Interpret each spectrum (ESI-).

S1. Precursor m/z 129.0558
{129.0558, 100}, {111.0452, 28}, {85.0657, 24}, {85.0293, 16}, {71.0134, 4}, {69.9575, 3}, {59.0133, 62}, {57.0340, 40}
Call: Ion formula C6H9O3-; adduct and structure open. tR 35.9 min.
Assigned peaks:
57.0340 C3H5O- (loss of C3H4O2)
59.0133 C2H3O2- (loss of C4H6O)
71.0134 C3H3O2- (loss of C3H6O)
85.0293 C4H5O2- (loss of C2H4O)
85.0657 C5H9O- (loss of CO2)
111.0452 C6H7O2- (loss of H2O)
129.0558 C6H9O3- (precursor)

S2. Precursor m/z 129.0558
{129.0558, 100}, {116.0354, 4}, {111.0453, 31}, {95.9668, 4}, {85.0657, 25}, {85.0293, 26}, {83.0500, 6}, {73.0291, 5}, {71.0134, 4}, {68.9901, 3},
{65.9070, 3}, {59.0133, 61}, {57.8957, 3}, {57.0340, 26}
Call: Ion formula C6H9O3-; adduct and structure open. tR 36.2 min.
Assigned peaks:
57.0340 C3H5O- (loss of C3H4O2)
59.0133 C2H3O2- (loss of C4H6O)
71.0134 C3H3O2- (loss of C3H6O)
73.0291 C3H5O2- (loss of C3H4O)
83.0500 C5H7O- (loss of CH2O2)
85.0293 C4H5O2- (loss of C2H4O)
85.0657 C5H9O- (loss of CO2)
111.0453 C6H7O2- (loss of H2O)
129.0558 C6H9O3- (precursor)

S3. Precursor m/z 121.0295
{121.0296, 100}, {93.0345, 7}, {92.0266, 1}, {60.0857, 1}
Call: Ion C7H5O2-, likely [M-H]- of C7H6O2; structure open. tR 35.7 min.
Assigned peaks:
92.0266 C6H4O-•
93.0345 C6H5O- (loss of CO)
121.0296 C7H5O2- (precursor)
Structure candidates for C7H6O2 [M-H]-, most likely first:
2-Hydroxybenzaldehyde, O=Cc1ccccc1O: 30%
4-hydroxybenzaldehyde, O=Cc1ccc(O)cc1: 10%
other: 60%

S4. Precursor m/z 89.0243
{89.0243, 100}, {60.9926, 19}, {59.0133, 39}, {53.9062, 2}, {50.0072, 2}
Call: Ion C3H5O3-, likely [M-H]- of C3H6O3; structure open. tR 36.6 min.
Assigned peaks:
59.0133 C2H3O2- (loss of CH2O)
60.9926 CHO3- (loss of C2H4)
89.0243 C3H5O3- (precursor)
Structure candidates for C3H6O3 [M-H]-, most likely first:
3-hydroxypropionic acid, O=C(O)CCO: 36%
Dihydroxyacetone, O=C(CO)CO: 14%
oxetane-2,2-diol, OC1(O)CCO1: 9%
monoethyl carbonate, CCOC(=O)O: 4%
other: 37%

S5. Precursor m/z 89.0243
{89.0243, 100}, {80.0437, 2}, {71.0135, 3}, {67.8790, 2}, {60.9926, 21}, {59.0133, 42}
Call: Ion C3H5O3-, likely [M-H]- of C3H6O3; structure open. tR 35.4 min.
Assigned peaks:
59.0133 C2H3O2- (loss of CH2O)
60.9926 CHO3- (loss of C2H4)
71.0135 C3H3O2- (loss of H2O)
89.0243 C3H5O3- (precursor)
Structure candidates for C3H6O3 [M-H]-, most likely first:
3-hydroxypropionic acid, O=C(O)CCO: 49%
Dihydroxyacetone, O=C(CO)CO: 14%
oxetane-2,2-diol, OC1(O)CCO1: 3%
other: 34%

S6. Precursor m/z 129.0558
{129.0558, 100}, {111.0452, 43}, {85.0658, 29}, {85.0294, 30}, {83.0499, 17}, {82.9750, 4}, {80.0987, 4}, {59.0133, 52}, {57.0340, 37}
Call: Ion formula C6H9O3-; adduct and structure open. tR 36.6 min.
Assigned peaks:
57.0340 C3H5O- (loss of C3H4O2)
59.0133 C2H3O2- (loss of C4H6O)
83.0499 C5H7O- (loss of CH2O2)
85.0294 C4H5O2- (loss of C2H4O)
85.0658 C5H9O- (loss of CO2)
111.0452 C6H7O2- (loss of H2O)
129.0558 C6H9O3- (precursor)

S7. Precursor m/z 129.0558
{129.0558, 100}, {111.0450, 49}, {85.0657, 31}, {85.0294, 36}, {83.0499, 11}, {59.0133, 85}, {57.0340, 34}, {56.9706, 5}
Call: Ion formula C6H9O3-; adduct and structure open. tR 36.1 min.
Assigned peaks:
57.0340 C3H5O- (loss of C3H4O2)
59.0133 C2H3O2- (loss of C4H6O)
83.0499 C5H7O- (loss of CH2O2)
85.0294 C4H5O2- (loss of C2H4O)
85.0657 C5H9O- (loss of CO2)
111.0450 C6H7O2- (loss of H2O)
129.0558 C6H9O3- (precursor)

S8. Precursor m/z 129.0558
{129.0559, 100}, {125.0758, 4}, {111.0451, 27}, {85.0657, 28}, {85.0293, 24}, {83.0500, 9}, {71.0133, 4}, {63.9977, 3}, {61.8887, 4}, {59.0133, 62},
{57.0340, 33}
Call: Ion formula C6H9O3-; adduct and structure open. tR 36.5 min.
Assigned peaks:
57.0340 C3H5O- (loss of C3H4O2)
59.0133 C2H3O2- (loss of C4H6O)
71.0133 C3H3O2- (loss of C3H6O)
83.0500 C5H7O- (loss of CH2O2)
85.0293 C4H5O2- (loss of C2H4O)
85.0657 C5H9O- (loss of CO2)
111.0451 C6H7O2- (loss of H2O)
129.0559 C6H9O3- (precursor)

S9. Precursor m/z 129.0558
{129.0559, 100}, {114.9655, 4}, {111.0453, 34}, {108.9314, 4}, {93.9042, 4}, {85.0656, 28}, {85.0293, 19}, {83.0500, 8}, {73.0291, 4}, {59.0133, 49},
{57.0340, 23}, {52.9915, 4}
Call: Ion formula C6H9O3-; adduct and structure open. tR 35.1 min.
Assigned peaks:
57.0340 C3H5O- (loss of C3H4O2)
59.0133 C2H3O2- (loss of C4H6O)
73.0291 C3H5O2- (loss of C3H4O)
83.0500 C5H7O- (loss of CH2O2)
85.0293 C4H5O2- (loss of C2H4O)
85.0656 C5H9O- (loss of CO2)
111.0453 C6H7O2- (loss of H2O)
129.0559 C6H9O3- (precursor)

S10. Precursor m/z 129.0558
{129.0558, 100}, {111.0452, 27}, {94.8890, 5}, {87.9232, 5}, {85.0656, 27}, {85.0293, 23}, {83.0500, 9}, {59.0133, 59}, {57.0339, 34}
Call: Ion formula C6H9O3-; adduct and structure open. tR 35.2 min.
Assigned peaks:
57.0339 C3H5O- (loss of C3H4O2)
59.0133 C2H3O2- (loss of C4H6O)
83.0500 C5H7O- (loss of CH2O2)
85.0293 C4H5O2- (loss of C2H4O)
85.0656 C5H9O- (loss of CO2)
111.0452 C6H7O2- (loss of H2O)
129.0558 C6H9O3- (precursor)

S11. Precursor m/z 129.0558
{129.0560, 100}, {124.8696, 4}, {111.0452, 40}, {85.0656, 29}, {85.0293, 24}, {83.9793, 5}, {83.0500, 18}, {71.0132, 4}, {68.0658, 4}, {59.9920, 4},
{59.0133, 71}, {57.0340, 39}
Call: Ion formula C6H9O3-; adduct and structure open. tR 35.7 min.
Assigned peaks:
57.0340 C3H5O- (loss of C3H4O2)
59.0133 C2H3O2- (loss of C4H6O)
71.0132 C3H3O2- (loss of C3H6O)
83.0500 C5H7O- (loss of CH2O2)
85.0293 C4H5O2- (loss of C2H4O)
85.0656 C5H9O- (loss of CO2)
111.0452 C6H7O2- (loss of H2O)
129.0560 C6H9O3- (precursor)

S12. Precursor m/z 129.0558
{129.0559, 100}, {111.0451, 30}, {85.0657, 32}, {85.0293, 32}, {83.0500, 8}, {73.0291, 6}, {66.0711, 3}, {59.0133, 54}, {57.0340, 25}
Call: Ion formula C6H9O3-; adduct and structure open. tR 35.5 min.
Assigned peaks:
57.0340 C3H5O- (loss of C3H4O2)
59.0133 C2H3O2- (loss of C4H6O)
73.0291 C3H5O2- (loss of C3H4O)
83.0500 C5H7O- (loss of CH2O2)
85.0293 C4H5O2- (loss of C2H4O)
85.0657 C5H9O- (loss of CO2)
111.0451 C6H7O2- (loss of H2O)
129.0559 C6H9O3- (precursor)

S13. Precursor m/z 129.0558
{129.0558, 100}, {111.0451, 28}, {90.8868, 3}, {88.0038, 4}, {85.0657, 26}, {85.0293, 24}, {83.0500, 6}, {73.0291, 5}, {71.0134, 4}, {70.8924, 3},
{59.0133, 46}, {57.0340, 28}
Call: Ion formula C6H9O3-; adduct and structure open. tR 35.0 min.
Assigned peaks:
57.0340 C3H5O- (loss of C3H4O2)
59.0133 C2H3O2- (loss of C4H6O)
71.0134 C3H3O2- (loss of C3H6O)
73.0291 C3H5O2- (loss of C3H4O)
83.0500 C5H7O- (loss of CH2O2)
85.0293 C4H5O2- (loss of C2H4O)
85.0657 C5H9O- (loss of CO2)
111.0451 C6H7O2- (loss of H2O)
129.0558 C6H9O3- (precursor)

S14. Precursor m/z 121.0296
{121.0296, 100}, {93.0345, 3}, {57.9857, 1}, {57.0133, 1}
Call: Ion C7H5O2-, likely [M-H]- of C7H6O2; structure open. tR 34.7 min.
Assigned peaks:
93.0345 C6H5O- (loss of CO)
121.0296 C7H5O2- (precursor)
Structure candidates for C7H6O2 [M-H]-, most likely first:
3-Hydroxybenzaldehyde, O=Cc1cccc(O)c1: 30%
2-hydroxy-4-methylidenecyclohexa-2,5-dien-1-one, C=C1C=CC(=O)C(O)=C1: 5%
2-Hydroxybenzaldehyde, O=Cc1ccccc1O: 4%
other: 61%

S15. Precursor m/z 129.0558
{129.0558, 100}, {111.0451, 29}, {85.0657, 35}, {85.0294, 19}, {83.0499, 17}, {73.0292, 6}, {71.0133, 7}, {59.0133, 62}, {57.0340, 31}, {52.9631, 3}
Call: Ion formula C6H9O3-; adduct and structure open. tR 36.4 min.
Assigned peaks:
57.0340 C3H5O- (loss of C3H4O2)
59.0133 C2H3O2- (loss of C4H6O)
71.0133 C3H3O2- (loss of C3H6O)
73.0292 C3H5O2- (loss of C3H4O)
83.0499 C5H7O- (loss of CH2O2)
85.0294 C4H5O2- (loss of C2H4O)
85.0657 C5H9O- (loss of CO2)
111.0451 C6H7O2- (loss of H2O)
129.0558 C6H9O3- (precursor)

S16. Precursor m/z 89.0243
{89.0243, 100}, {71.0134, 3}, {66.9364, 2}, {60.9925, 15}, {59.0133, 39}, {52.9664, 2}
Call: Ion C3H5O3-, likely [M-H]- of C3H6O3; structure open. tR 35.2 min.
Assigned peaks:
59.0133 C2H3O2- (loss of CH2O)
60.9925 CHO3- (loss of C2H4)
71.0134 C3H3O2- (loss of H2O)
89.0243 C3H5O3- (precursor)
Structure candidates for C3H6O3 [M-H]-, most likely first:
3-hydroxypropionic acid, O=C(O)CCO: 49%
Dihydroxyacetone, O=C(CO)CO: 14%
oxetane-2,2-diol, OC1(O)CCO1: 3%
other: 34%

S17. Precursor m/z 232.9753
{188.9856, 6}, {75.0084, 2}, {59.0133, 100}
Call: No annotation. tR 35.6 min.

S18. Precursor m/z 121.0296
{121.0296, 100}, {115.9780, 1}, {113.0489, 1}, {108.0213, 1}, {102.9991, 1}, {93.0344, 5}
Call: Ion C7H5O2-, likely [M-H]- of C7H6O2; structure open. tR 36.4 min.
Assigned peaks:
93.0344 C6H5O- (loss of CO)
108.0213 C6H4O2-•
121.0296 C7H5O2- (precursor)
Structure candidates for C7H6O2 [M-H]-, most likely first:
2-Hydroxybenzaldehyde, O=Cc1ccccc1O: 30%
3-Hydroxybenzaldehyde, O=Cc1cccc(O)c1: 9%
other: 61%

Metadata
Species: Mus musculus
Acquired on: Thermo Exactive Plus Orbitrap
Study design: Mouse bone marrow-derived macrophages were stimulated with LPS, cystine starvation, or both to study a lytic cell death driven by innate immune signaling and metabolic disruption. Polar metabolites were profiled by untargeted HILIC LC-MS in positive and negative modes.
Run details: treatment: cystine starvation; method: HILIC, negative mode; material: bone marrow-derived macrophages; genotype: wild type; time: 9 h
Project: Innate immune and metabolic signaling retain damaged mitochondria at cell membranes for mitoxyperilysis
